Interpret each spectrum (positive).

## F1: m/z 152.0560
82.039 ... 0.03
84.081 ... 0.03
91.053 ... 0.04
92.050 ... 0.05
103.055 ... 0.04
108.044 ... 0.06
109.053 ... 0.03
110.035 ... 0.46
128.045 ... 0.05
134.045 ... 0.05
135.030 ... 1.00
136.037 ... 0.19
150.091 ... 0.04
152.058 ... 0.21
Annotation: C5H5N5O, seen as [M+H]+. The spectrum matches guanine, Nc1nc(O)c2[nH]cnc2n1 (MSI level 2). Eluted at 0.5 min.
Peak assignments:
- m/z 152.058 precursor
- m/z 135.030 C5H3N4O+ loss of NH3
- m/z 134.045 C5H4N5+ loss of H2O
- m/z 110.035 C4H4N3O+ loss of CH2N2

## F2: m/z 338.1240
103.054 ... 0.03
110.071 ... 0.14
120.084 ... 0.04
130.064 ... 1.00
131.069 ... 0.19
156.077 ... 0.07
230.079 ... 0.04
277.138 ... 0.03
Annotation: Ion C16H20NO7+, likely [M+H]+ of C16H19NO7; structure open. Eluted at 1.6 min.
Peak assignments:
- m/z 130.064 C9H8N+
Structure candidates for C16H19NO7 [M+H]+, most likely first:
- 0.27 1-DL-(Indole-3-acetyl)-myo-inositol, O=C(Cc1c[nH]c2ccccc12)OC1C(O)C(O)C(O)C(O)C1O
- 0.11 Iaa-glucose, O=C(Cc1c[nH]c2ccccc12)OC1OC(CO)C(O)C(O)C1O
- 0.62 other

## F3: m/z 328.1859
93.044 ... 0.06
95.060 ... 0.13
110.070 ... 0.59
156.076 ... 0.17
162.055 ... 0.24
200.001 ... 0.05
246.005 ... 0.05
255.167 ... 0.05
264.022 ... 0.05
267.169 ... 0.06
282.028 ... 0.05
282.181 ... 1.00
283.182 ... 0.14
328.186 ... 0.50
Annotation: Best ion formula, uncertain: C15H26N3O5+. Eluted at 2.3 min.
Peak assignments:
- m/z 328.186 precursor
- m/z 282.181 C14H24N3O3+ loss of CH2O2
- m/z 267.169 C14H23N2O3+ loss of CH3NO2
- m/z 162.055 C9H8NO2+
- m/z 156.076 C6H10N3O2+
- m/z 110.070 C5H8N3+
- m/z 95.060 C5H7N2+
- m/z 93.044 C5H5N2+

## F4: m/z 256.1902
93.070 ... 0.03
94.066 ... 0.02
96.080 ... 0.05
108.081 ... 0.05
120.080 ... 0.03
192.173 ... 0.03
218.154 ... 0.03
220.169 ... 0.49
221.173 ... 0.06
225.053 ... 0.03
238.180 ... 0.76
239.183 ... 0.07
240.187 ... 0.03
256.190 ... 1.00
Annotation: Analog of delta-Undecalactone (CCCCCCC1CCCC(=O)O1); mass difference +71.0371, +C3H5NO. Ion C14H26NO3+, neutral C14H25NO3. The link is tentative. Eluted at 2.8 min.
Peak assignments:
- m/z 256.190 precursor
- m/z 238.180 C14H24NO2+ loss of H2O
- m/z 220.169 C14H22NO+ loss of 2 H2O
- m/z 93.070 C7H9+

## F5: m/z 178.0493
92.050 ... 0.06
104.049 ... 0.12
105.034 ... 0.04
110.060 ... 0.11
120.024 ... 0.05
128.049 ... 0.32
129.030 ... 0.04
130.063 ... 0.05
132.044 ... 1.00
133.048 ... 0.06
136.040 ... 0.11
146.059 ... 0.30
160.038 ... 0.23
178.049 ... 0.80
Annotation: Ion C9H8NO3+, likely [M+H]+ of C9H7NO3; structure open. Eluted at 2.9 min.
Peak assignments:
- m/z 178.049 precursor
- m/z 136.040 C7H6NO2+ loss of C2H2O
- m/z 132.044 C8H6NO+ loss of CH2O2
- m/z 105.034 C7H5O+ loss of C2H3NO2
- m/z 104.049 C7H6N+ loss of C2H2O3
- m/z 92.050 C6H6N+ loss of C3H2O3
Structure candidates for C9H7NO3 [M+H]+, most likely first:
- 0.12 4,8-dihydroxy-1H-quinolin-2-one, O=c1cc(O)c2cccc(O)c2[nH]1
- 0.05 4,6-dihydroxy-1H-quinolin-2-one, O=c1cc(O)c2cc(O)ccc2[nH]1
- 0.83 other

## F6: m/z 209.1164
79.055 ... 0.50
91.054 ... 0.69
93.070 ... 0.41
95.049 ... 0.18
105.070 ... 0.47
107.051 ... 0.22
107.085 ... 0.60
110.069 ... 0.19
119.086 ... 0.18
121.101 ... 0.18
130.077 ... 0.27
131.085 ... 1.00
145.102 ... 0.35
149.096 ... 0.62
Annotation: Ion formula C12H17O3+; adduct and structure open. Eluted at 3.1 min.
Peak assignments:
- m/z 149.096 C10H13O+ loss of C2H4O2
- m/z 145.102 C11H13+ loss of CH2O2 + H2O
- m/z 131.085 C10H11+ loss of C2H6O3
- m/z 121.101 C9H13+ loss of C3H4O3
- m/z 119.086 C9H11+ loss of C3H6O3
- m/z 107.085 C8H11+
- m/z 107.051 C7H7O+
- m/z 105.070 C8H9+
- m/z 95.049 C6H7O+
- m/z 93.070 C7H9+
- m/z 91.054 C7H7+
- m/z 79.055 C6H7+

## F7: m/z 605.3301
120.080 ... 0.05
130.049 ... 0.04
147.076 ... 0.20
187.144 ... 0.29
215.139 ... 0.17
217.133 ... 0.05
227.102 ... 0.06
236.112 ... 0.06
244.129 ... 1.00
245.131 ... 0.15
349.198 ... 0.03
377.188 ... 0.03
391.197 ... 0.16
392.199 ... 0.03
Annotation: Ion C29H45N6O8+, likely [M+H]+ of C29H44N6O8; structure open. Eluted at 3.4 min.
Peak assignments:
- m/z 244.129 C10H18N3O4+
- m/z 236.112 C9H18NO6+
- m/z 217.133 C13H17N2O+
- m/z 215.139 C10H19N2O3+
- m/z 187.144 C9H19N2O2+
- m/z 147.076 C5H11N2O3+
- m/z 130.049 C5H8NO3+
- m/z 120.080 C8H10N+

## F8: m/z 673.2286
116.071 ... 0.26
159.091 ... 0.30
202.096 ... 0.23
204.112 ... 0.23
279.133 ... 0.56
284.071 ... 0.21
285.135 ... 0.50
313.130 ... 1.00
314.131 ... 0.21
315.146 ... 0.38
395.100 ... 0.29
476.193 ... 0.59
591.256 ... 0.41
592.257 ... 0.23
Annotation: Ion C30H37N6O10S+, likely [M+H]+ of C30H36N6O10S; structure open. Eluted at 3.4 min.
Peak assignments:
- m/z 591.256 C30H35N6O7+ loss of H2O3S
- m/z 159.091 C10H11N2+
- m/z 116.071 C5H10NO2+

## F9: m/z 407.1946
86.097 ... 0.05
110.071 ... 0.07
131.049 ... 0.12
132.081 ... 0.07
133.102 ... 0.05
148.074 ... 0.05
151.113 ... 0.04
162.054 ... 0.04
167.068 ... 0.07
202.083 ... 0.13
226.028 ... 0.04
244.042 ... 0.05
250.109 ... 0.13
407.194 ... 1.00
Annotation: Ion C22H28N2NaO4+, likely [M+Na]+ of C22H28N2O4; structure open. Another ion of the same compound would help confirm this. Eluted at 3.7 min.
Peak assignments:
- m/z 407.194 precursor
- m/z 202.083 C10H13NNaO2+
- m/z 167.068 C7H12NaO3+
- m/z 151.113 C10H15O+
- m/z 133.102 C10H13+
- m/z 132.081 C9H10N+
- m/z 131.049 C9H7O+
- m/z 86.097 C5H12N+

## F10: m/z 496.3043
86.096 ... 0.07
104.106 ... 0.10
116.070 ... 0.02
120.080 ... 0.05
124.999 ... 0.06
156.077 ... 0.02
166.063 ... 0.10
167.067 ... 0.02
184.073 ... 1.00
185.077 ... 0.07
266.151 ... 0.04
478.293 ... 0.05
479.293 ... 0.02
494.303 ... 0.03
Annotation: Lipid PC 15:0 (C23H46NO8P, [M+H]+); chains and positions are not fixed. Eluted at 4.1 min.
Peak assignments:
- m/z 478.293 C23H45NO7P+ loss of H2O
- m/z 266.151 C11H25NO4P+
- m/z 184.073 C5H15NO4P+
- m/z 166.063 C5H13NO3P+
- m/z 124.999 C2H6O4P+
- m/z 120.080 C8H10N+
- m/z 104.106 C5H14NO+
- m/z 86.096 C5H12N+

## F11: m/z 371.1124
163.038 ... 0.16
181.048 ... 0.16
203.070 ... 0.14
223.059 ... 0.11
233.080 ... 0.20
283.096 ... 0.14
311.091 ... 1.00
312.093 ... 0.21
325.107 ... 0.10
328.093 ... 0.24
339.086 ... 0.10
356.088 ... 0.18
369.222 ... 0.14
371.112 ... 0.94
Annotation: Ion formula C20H19O7+; adduct and structure open. Eluted at 4.2 min.
Peak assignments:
- m/z 371.112 precursor
- m/z 339.086 C19H15O6+ loss of CH4O
- m/z 325.107 C19H17O5+ loss of CH2O2
- m/z 311.091 C18H15O5+ loss of C2H4O2
- m/z 283.096 C17H15O4+ loss of C3H4O3
- m/z 233.080 C13H13O4+
- m/z 223.059 C11H11O5+
- m/z 203.070 C12H11O3+
- m/z 181.048 C9H9O4+
- m/z 163.038 C9H7O3+

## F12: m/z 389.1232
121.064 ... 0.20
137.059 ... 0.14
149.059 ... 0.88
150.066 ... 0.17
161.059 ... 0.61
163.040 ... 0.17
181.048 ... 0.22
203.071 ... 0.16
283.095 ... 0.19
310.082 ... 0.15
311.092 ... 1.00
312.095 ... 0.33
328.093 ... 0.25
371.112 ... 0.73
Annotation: Ion C20H21O8+, likely [M+H]+ of C20H20O8; structure open. Eluted at 4.2 min.
Peak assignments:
- m/z 371.112 C20H19O7+ loss of H2O
- m/z 311.092 C18H15O5+ loss of C2H6O3
- m/z 283.095 C17H15O4+
- m/z 203.071 C12H11O3+
- m/z 181.048 C9H9O4+
- m/z 163.040 C9H7O3+
- m/z 161.059 C10H9O2+
- m/z 149.059 C9H9O2+
- m/z 137.059 C8H9O2+
- m/z 121.064 C8H9O+

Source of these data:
Organism: Mus musculus
MS platform: maXis
Preparation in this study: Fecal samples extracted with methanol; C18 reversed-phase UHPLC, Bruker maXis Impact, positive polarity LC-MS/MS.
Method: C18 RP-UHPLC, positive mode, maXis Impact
Material: feces
Extract: methanol
Dataset: SEED Mouse Fecal
